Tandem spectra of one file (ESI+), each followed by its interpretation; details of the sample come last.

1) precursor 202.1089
79.0293:8% C4H3N2+ (loss of C6H9N3),93.0449:8% C5H5N2+ (loss of C5H7N3),95.0605:2%,107.0604:2%,119.0606:3%,120.0558:22% C6H6N3+ (loss of C4H6N2),121.0637:5%,122.0714:3%,128.1435:2%,134.0713:6% C7H8N3+ (loss of C3H4N2),136.0870:2%,161.0824:100% C8H9N4+ (loss of C2H3N),162.0901:5%,175.0979:6% C9H11N4+ (loss of HCN),179.0928:24%,202.1088:49% C10H12N5+ precursor
Assignment: Ion formula C10H12N5+; adduct and structure open. RT = 7.7 min

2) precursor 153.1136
83.0606:3%,85.0762:11% C4H9N2+ (loss of C3H4N2),95.0605:24% C5H7N2+ (loss of C2H6N2),97.0762:3%,109.0761:8% C6H9N2+ (loss of CH4N2),110.0714:25% C5H8N3+ (loss of C2H5N),111.0672:3%,111.0794:16%,111.0917:24% C6H11N2+ (loss of CH2N2),112.0870:100% C5H10N3+ (loss of C2H3N),126.1029:3%,136.0870:38% C7H10N3+ (loss of NH3),153.1135:60% C7H13N4+ precursor
Assignment: Ion formula C7H13N4+; adduct and structure open. RT = 7.7 min

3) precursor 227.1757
83.0858:4%,90.9767:6%,100.1122:100% C6H14N+ (loss of C6H9NO2),209.1651:30% C12H21N2O+ (loss of H2O),227.1757:49% C12H23N2O2+ precursor
Assignment: Ion formula C12H23N2O2+; adduct and structure open. RT = 7.7 min

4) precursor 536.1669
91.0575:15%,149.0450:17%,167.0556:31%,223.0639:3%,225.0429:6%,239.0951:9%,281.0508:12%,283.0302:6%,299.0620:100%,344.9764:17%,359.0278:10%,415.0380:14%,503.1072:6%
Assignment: Not annotated. RT = 7.9 min

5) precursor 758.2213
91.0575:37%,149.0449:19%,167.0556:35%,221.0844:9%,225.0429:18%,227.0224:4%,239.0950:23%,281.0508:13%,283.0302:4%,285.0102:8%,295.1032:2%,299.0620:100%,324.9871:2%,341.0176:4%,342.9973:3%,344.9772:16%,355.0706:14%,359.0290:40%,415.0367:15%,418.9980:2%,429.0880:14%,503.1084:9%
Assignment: Not annotated. RT = 7.7 min

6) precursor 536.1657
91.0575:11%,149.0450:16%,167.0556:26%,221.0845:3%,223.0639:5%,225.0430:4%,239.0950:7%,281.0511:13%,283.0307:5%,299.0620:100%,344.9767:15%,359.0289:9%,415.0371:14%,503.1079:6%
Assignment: Unassigned. RT = 7.7 min

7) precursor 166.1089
124.0871:22% C6H10N3+ (loss of CH2N2),125.0823:100% C5H9N4+ (loss of C2H3N),149.0822:18% C7H9N4+ (loss of NH3),166.1090:31% C7H12N5+ precursor
Assignment: Ion formula C7H12N5+; adduct and structure open. RT = 7.7 min

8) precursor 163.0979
81.0450:42% C4H5N2+ (loss of C4H6N2),82.0528:41%,95.0604:10% C5H7N2+ (loss of C3H4N2),97.0762:13% C5H9N2+ (loss of C3H2N2),98.0714:2%,121.0761:4% C7H9N2+ (loss of CH2N2),122.0714:100% C6H8N3+ (loss of C2H3N),123.0792:41% C6H9N3+•,136.0871:38% C7H10N3+ (loss of HCN),140.0819:19%,146.0713:3%,163.0980:100% C8H11N4+ precursor
Assignment: Ion formula C8H11N4+; adduct and structure open. RT = 7.7 min

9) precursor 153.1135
83.0605:3%,85.0761:12% C4H9N2+ (loss of C3H4N2),95.0604:22% C5H7N2+ (loss of C2H6N2),97.0760:2%,109.0761:7% C6H9N2+ (loss of CH4N2),110.0714:21% C5H8N3+ (loss of C2H5N),111.0674:3%,111.0795:14%,111.0916:28% C6H11N2+ (loss of CH2N2),112.0870:100% C5H10N3+ (loss of C2H3N),126.1025:3%,136.0870:35% C7H10N3+ (loss of NH3),153.1135:52% C7H13N4+ precursor
Assignment: Ion formula C7H13N4+; adduct and structure open. RT = 7.9 min

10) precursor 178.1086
95.0605:30% C5H7N2+ (loss of C3H5N3),96.0557:22% C4H6N3+ (loss of C4H6N2),98.0715:4%,105.0333:7%,109.0761:3%,110.0715:29% C5H8N3+ (loss of C3H4N2),111.0792:5%,111.0915:4%,119.0491:5%,120.0557:17% C6H6N3+ (loss of C2H6N2),121.0635:7%,122.0712:7% C6H8N3+ (loss of C2H4N2),124.0872:5% C6H10N3+ (loss of C2H2N2),134.0711:4%,135.0666:5% C6H7N4+ (loss of C2H5N),136.0870:38% C7H10N3+ (loss of CH2N2),137.0822:100% C6H9N4+ (loss of C2H3N),149.0825:5% C7H9N4+ (loss of CH3N),151.0973:8% C7H11N4+ (loss of HCN),154.0970:5%,161.0824:85% C8H9N4+ (loss of NH3),178.1089:75% C8H12N5+ precursor
Assignment: Ion formula C8H12N5+; adduct and structure open. RT = 7.8 min

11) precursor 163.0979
81.0450:34% C4H5N2+ (loss of C4H6N2),82.0528:35%,95.0605:9% C5H7N2+ (loss of C3H4N2),97.0762:12% C5H9N2+ (loss of C3H2N2),98.0713:3%,120.0558:2%,121.0761:4% C7H9N2+ (loss of CH2N2),122.0714:90% C6H8N3+ (loss of C2H3N),123.0792:37% C6H9N3+•,136.0871:37% C7H10N3+ (loss of HCN),140.0820:17%,146.0712:2%,163.0980:100% C8H11N4+ precursor
Assignment: Ion formula C8H11N4+; adduct and structure open. RT = 7.9 min

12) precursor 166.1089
124.0871:19% C6H10N3+ (loss of CH2N2),125.0823:100% C5H9N4+ (loss of C2H3N),149.0822:17% C7H9N4+ (loss of NH3),166.1091:29% C7H12N5+ precursor
Assignment: Ion formula C7H12N5+; adduct and structure open. RT = 7.8 min

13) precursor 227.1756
83.0857:4% C6H11+ (loss of C6H12N2O2),90.9767:7%,100.1121:100% C6H14N+ (loss of C6H9NO2),209.1651:30% C12H21N2O+ (loss of H2O),227.1757:50% C12H23N2O2+ precursor
Assignment: Ion formula C12H23N2O2+; adduct and structure open. RT = 7.8 min

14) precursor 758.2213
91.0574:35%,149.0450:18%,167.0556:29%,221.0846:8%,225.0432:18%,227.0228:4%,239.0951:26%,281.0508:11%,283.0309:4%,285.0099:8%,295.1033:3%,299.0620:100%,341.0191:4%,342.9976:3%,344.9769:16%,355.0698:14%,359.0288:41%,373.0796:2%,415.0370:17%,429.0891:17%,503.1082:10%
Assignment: No confident match or formula. RT = 7.8 min

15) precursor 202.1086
79.0293:9% C4H3N2+ (loss of C6H9N3),93.0448:9% C5H5N2+ (loss of C5H7N3),95.0604:2%,119.0602:3%,120.0558:18% C6H6N3+ (loss of C4H6N2),121.0636:4%,122.0712:2%,129.1469:3%,134.0714:7% C7H8N3+ (loss of C3H4N2),136.0870:3%,161.0823:100% C8H9N4+ (loss of C2H3N),162.0899:5%,175.0978:5% C9H11N4+ (loss of HCN),179.0929:20%,202.1086:45% C10H12N5+ precursor
Assignment: Ion formula C10H12N5+; adduct and structure open. RT = 7.8 min

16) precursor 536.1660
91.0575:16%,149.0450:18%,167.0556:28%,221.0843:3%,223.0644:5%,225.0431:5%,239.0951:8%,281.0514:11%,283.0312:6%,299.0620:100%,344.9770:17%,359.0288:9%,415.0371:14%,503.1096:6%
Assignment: No annotation. RT = 7.8 min

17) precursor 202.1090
79.0294:8% C4H3N2+ (loss of C6H9N3),81.0448:2%,93.0449:8% C5H5N2+ (loss of C5H7N3),120.0558:19% C6H6N3+ (loss of C4H6N2),121.0637:5%,129.1466:2%,134.0711:7% C7H8N3+ (loss of C3H4N2),161.0823:100% C8H9N4+ (loss of C2H3N),162.0908:5%,175.0977:6% C9H11N4+ (loss of HCN),179.0930:16%,202.1088:49% C10H12N5+ precursor
Assignment: Ion formula C10H12N5+; adduct and structure open. RT = 7.8 min

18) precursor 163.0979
81.0450:38% C4H5N2+ (loss of C4H6N2),82.0528:39%,95.0604:11% C5H7N2+ (loss of C3H4N2),97.0761:14% C5H9N2+ (loss of C3H2N2),98.0714:3%,120.0554:2%,121.0760:5% C7H9N2+ (loss of CH2N2),122.0714:96% C6H8N3+ (loss of C2H3N),123.0792:38% C6H9N3+•,136.0870:37% C7H10N3+ (loss of HCN),140.0820:21%,146.0712:2%,163.0979:100% C8H11N4+ precursor
Assignment: Ion formula C8H11N4+; adduct and structure open. RT = 7.8 min

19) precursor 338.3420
81.0702:22% C6H9+,83.0857:44% C6H11+,93.0700:9% C7H9+,95.0856:25% C7H11+,97.0650:19% C6H9O+,97.1012:51% C7H13+,100.0757:11% C5H10NO+,107.0858:16% C8H11+,109.1014:28% C8H13+,111.0804:14% C7H11O+,111.1168:26% C8H15+,114.0916:16% C6H12NO+,121.1014:18% C9H13+,123.1168:12% C9H15+,125.0965:12% C8H13O+,128.1072:13% C7H14NO+,135.1168:28% C10H15+,142.1229:13% C8H16NO+ (loss of C14H28),149.1324:15% C11H17+ (loss of C11H27NO),303.3048:33% C22H39+ (loss of H2O + NH3),321.3159:34% C22H41O+ (loss of NH3),338.3421:100% C22H44NO+ precursor
Assignment: Likely formula C22H43NO ([M+H]+, ion C22H44NO+). RT = 7.8 min

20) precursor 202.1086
79.0293:9% C4H3N2+ (loss of C6H9N3),93.0449:8% C5H5N2+ (loss of C5H7N3),95.0602:3%,119.0603:3%,120.0557:19% C6H6N3+ (loss of C4H6N2),121.0636:6%,129.1469:3%,134.0712:8% C7H8N3+ (loss of C3H4N2),136.0870:3%,161.0823:100% C8H9N4+ (loss of C2H3N),162.0901:6%,175.0976:5% C9H11N4+ (loss of HCN),179.0928:17%,202.1088:47% C10H12N5+ precursor
Assignment: Ion formula C10H12N5+; adduct and structure open. RT = 7.9 min

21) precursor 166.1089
124.0870:30% C6H10N3+ (loss of CH2N2),125.0822:100% C5H9N4+ (loss of C2H3N),149.0820:18% C7H9N4+ (loss of NH3),166.1090:30% C7H12N5+ precursor
Assignment: Ion formula C7H12N5+; adduct and structure open. RT = 7.9 min

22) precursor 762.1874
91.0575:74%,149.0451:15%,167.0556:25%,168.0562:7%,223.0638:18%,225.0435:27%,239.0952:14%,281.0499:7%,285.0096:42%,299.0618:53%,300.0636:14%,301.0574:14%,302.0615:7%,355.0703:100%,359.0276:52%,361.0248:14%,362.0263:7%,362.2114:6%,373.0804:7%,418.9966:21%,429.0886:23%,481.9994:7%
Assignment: Unknown. RT = 8.0 min

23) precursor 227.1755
83.0857:4%,90.9767:10%,100.1121:100% C6H14N+ (loss of C6H9NO2),209.1650:32% C12H21N2O+ (loss of H2O),227.1756:56% C12H23N2O2+ precursor
Assignment: Ion formula C12H23N2O2+; adduct and structure open. RT = 7.9 min

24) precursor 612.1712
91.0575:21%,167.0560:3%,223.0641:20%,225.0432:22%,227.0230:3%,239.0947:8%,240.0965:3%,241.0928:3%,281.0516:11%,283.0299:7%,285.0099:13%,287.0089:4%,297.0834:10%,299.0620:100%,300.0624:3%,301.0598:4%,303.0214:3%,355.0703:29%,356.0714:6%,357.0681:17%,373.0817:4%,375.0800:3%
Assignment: Unassigned. RT = 7.7 min

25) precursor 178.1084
83.0603:4%,93.0450:3%,95.0604:31% C5H7N2+ (loss of C3H5N3),96.0557:24% C4H6N3+ (loss of C4H6N2),105.0336:5%,109.0759:4% C6H9N2+ (loss of C2H3N3),110.0713:27% C5H8N3+ (loss of C3H4N2),111.0791:4%,120.0557:15% C6H6N3+ (loss of C2H6N2),121.0636:5%,122.0711:6% C6H8N3+ (loss of C2H4N2),124.0869:5% C6H10N3+ (loss of C2H2N2),135.0665:6% C6H7N4+ (loss of C2H5N),136.0746:6%,136.0868:29% C7H10N3+ (loss of CH2N2),137.0822:100% C6H9N4+ (loss of C2H3N),149.0823:3%,151.0979:6% C7H11N4+ (loss of HCN),154.0971:6%,161.0823:78% C8H9N4+ (loss of NH3),161.1327:4%,178.1087:73% C8H12N5+ precursor
Assignment: Ion formula C8H12N5+; adduct and structure open. RT = 7.9 min

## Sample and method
Source given for the study: environmental samples
Acquired on: Q Exactive
Study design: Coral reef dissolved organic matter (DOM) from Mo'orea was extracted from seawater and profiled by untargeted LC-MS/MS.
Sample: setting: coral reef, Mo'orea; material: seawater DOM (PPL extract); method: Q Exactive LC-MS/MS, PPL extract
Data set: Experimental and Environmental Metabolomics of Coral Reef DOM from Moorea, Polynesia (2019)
